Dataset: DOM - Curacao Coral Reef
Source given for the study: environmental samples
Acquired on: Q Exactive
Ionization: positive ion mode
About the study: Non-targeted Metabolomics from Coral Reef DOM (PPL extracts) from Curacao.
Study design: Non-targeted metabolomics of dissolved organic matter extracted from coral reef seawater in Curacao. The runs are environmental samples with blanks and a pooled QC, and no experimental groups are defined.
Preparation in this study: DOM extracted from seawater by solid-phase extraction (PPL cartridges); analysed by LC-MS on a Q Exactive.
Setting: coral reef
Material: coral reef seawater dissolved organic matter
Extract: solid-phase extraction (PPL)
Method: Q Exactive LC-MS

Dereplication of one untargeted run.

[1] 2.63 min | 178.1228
91.054:5 C7H7+ loss of C4H9NO|105.034:2|105.070:12 C8H9+ loss of C3H7NO|119.049:24 C8H7O+ loss of C3H9N|133.065:51 C9H9O+ loss of C2H7N
135.080:2 C9H11O+ loss of C2H5N|137.060:4|150.091:8 C9H12NO+ loss of C2H4|151.075:6|160.076:3
160.112:11 C11H14N+ loss of H2O|178.122:100 precursor
Interpretation: Composition C11H16NO+; not identified further.

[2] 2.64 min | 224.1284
93.070:3|149.060:36 C9H9O2+ loss of C3H9NO|151.075:15 C9H11O2+ loss of C3H7NO|163.039:3|165.055:4
167.070:4 C9H11O3+ loss of C3H7N|179.036:6|179.070:100 C10H11O3+ loss of C2H7N|192.102:23 C11H14NO2+ loss of CH4O|206.081:3
206.118:3|206.138:3|224.130:26 precursor
Interpretation: Composition C12H18NO3+; not identified further.

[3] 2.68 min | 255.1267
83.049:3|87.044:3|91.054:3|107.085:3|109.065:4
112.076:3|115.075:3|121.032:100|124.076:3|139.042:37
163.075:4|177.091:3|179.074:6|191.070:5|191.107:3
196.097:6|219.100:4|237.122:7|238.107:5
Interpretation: Not annotated.

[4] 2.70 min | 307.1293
83.049:2 C5H7O+|84.045:3 C4H6NO+|84.081:17 C5H10N+|86.060:2 C4H8NO+|95.049:1 C6H7O+
109.065:3 C7H9O+ loss of C8H10N2O4|136.076:1 C8H10NO+ loss of C7H9NO4|145.065:1 C10H9O+ loss of C5H10N2O4|145.102:1 C11H13+ loss of C4H6N2O5|147.081:1 C10H11O+ loss of C5H8N2O4
169.134:2|175.112:1 C12H15O+ loss of C3H4N2O4|177.103:1 C10H13N2O+ loss of C5H6O4|178.110:8 C10H14N2O+•|202.110:2
215.107:2 C14H15O2+ loss of CH4N2O3|215.139:16|216.103:1 C13H14NO2+ loss of C2H5NO3|217.135:4|230.106:2
243.113:5 C14H15N2O2+ loss of CH2O2 + H2O|243.170:15|244.096:2 C14H14NO3+ loss of CH5NO2|245.129:28 C14H17N2O2+ loss of CH2O3|247.108:2 C13H15N2O3+ loss of C2H4O2
253.097:2 C15H13N2O2+ loss of 3 H2O|261.123:7 C14H17N2O3+ loss of CH2O2|262.110:1|263.140:15 C14H19N2O3+ loss of CO2|271.108:26 C15H15N2O3+ loss of 2 H2O
289.082:3|289.119:26 C15H17N2O4+ loss of H2O|289.155:8|290.103:2 C15H16NO5+ loss of NH3|290.140:2
307.129:100 precursor
Interpretation: Best ion formula, uncertain: C15H19N2O5+.

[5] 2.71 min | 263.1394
87.044:6 C4H7O2+ loss of C10H12N2O|97.065:1|99.044:1 C5H7O2+ loss of C9H12N2O|111.044:1 C6H7O2+ loss of C8H12N2O|125.060:1 C7H9O2+ loss of C7H10N2O
131.086:1|145.102:1|153.055:1 C8H9O3+ loss of C6H10N2|157.101:1 C12H13+ loss of C2H6N2O3|159.081:1
159.092:1|160.076:1 C10H10NO+ loss of C4H9NO2|162.091:1 C10H12NO+ loss of C4H7NO2|171.117:1 C13H15+ loss of CH4N2O3|173.095:1
174.091:1 C11H12NO+ loss of C3H7NO2|175.087:1 C10H11N2O+ loss of C4H8O2|175.123:1 C11H15N2+ loss of C3H4O3|176.108:1 C11H14NO+ loss of C3H5NO2|189.102:1 C11H13N2O+ loss of C3H6O2
201.139:2 C13H17N2+ loss of CH2O3|203.119:1|217.097:1 C12H13N2O2+ loss of C2H6O|217.135:3|219.150:1 C13H19N2O+ loss of CO2
221.129:1 C12H17N2O2+ loss of C2H2O|227.082:3|228.103:1 C14H14NO2+ loss of H2O + NH3|231.113:2 C13H15N2O2+ loss of CH4O|244.946:1
245.045:1|245.092:6|245.129:15 C14H17N2O2+ loss of H2O|245.168:1|246.114:1 C14H16NO3+ loss of NH3
263.140:100 precursor
Interpretation: Composition C14H19N2O3+; not identified further.

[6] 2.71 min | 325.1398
83.049:6 C5H7O+|122.071:17|123.080:11 C8H11O+|124.076:9 C7H10NO+|140.071:30 C7H10NO2+ loss of C8H11NO4
145.101:5 C11H13+ loss of C4H8N2O6|147.081:5 C10H11O+ loss of C5H10N2O5|157.101:5 C12H13+ loss of C3H8N2O6|173.096:7 C12H13O+ loss of C3H8N2O5|175.076:5 C11H11O2+ loss of C4H10N2O4
183.078:5|187.075:7 C12H11O2+ loss of C3H10N2O4|189.091:6 C12H13O2+ loss of C3H8N2O4|201.091:6 C13H13O2+ loss of C2H8N2O4|205.085:13
215.107:9 C14H15O2+ loss of CH6N2O4|218.118:6 C13H16NO2+ loss of C2H5NO4|219.100:9|233.082:5 C13H13O4+ loss of C2H8N2O2|244.098:6 C14H14NO3+ loss of CH7NO3
247.098:5|261.079:6|261.120:11|262.107:15 C14H16NO4+ loss of CH5NO2|263.140:6 C14H19N2O3+ loss of CH2O3
265.114:6|279.133:13 C14H19N2O4+ loss of CH2O2|280.116:7|289.115:15|290.104:8
293.161:40|307.090:7|307.129:47 C15H19N2O5+ loss of H2O|307.167:9|308.111:17
325.140:100 precursor
Interpretation: Composition C15H21N2O6+; not identified further.

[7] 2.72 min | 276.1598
95.049:1 C6H7O+ loss of C10H15NO2|109.065:1 C7H9O+ loss of C9H13NO2|113.060:1 C6H9O2+ loss of C10H13NO|125.060:1 C7H9O2+ loss of C9H13NO|126.091:1 C7H12NO+ loss of C9H10O2
136.076:1 C8H10NO+ loss of C8H12O2|146.096:1 C10H12N+ loss of C6H10O3|171.080:1 C12H11O+ loss of C4H11NO2|177.091:1 C11H13O2+ loss of C5H9NO|179.071:1 C10H11O3+ loss of C6H11N
181.086:1 C10H13O3+ loss of C6H9N|184.113:1 C13H14N+ loss of C3H8O3|195.101:1 C11H15O3+ loss of C5H7N|197.133:1 C15H17+ loss of CH5NO3|202.123:1 C13H16NO+ loss of C3H6O2
204.139:1 C13H18NO+ loss of C3H4O2|205.086:1 C12H13O3+ loss of C4H9N|212.143:1 C15H18N+ loss of CH2O2 + H2O|213.076:1|214.160:1 C15H20N+ loss of CH2O3
216.103:1 C13H14NO2+ loss of C3H8O|216.139:1 C14H18NO+ loss of C2H4O2|223.097:2|230.117:2 C14H16NO2+ loss of C2H6O|230.153:1 C15H20NO+ loss of CH2O2
232.134:1 C14H18NO2+ loss of C2H4O|232.170:1 C15H22NO+ loss of CO2|240.138:1 C16H18NO+ loss of 2 H2O|241.070:1|241.108:2
248.130:1|258.041:1|258.114:2|258.149:5 C16H20NO2+ loss of H2O|259.115:1
276.160:100 precursor
Interpretation: Composition C16H22NO3+; not identified further.

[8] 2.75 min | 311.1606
83.049:2 C5H7O+|95.049:2|98.060:2 C5H8NO+|124.076:4 C7H10NO+ loss of C8H13NO4|138.055:8 C7H8NO2+ loss of C8H15NO3
147.081:2 C10H11O+ loss of C5H12N2O4|156.066:3 C7H10NO3+ loss of C8H13NO2|159.081:2|161.096:2 C11H13O+ loss of C4H10N2O4|177.090:2
179.118:43 C10H15N2O+ loss of C5H8O4|180.126:3|187.075:2|189.139:2 C12H17N2+ loss of C3H6O5|201.091:2 C13H13O2+ loss of C2H10N2O3
204.102:2 C12H14NO2+ loss of C3H9NO3|205.084:2|215.119:5|219.102:2|231.151:2
247.098:2|247.146:2|248.092:2 C13H14NO4+ loss of C2H9NO|249.121:2|249.160:31 C14H21N2O2+ loss of CH2O3
250.107:2 C13H16NO4+ loss of C2H7NO|265.117:5|266.102:2 C13H16NO5+ loss of C2H7N|275.101:3|275.139:17 C15H19N2O3+ loss of 2 H2O
276.087:2|293.113:11|293.150:23 C15H21N2O4+ loss of H2O|294.103:3|294.129:3
311.161:100 precursor
Interpretation: Best ion formula, uncertain: C15H23N2O5+.
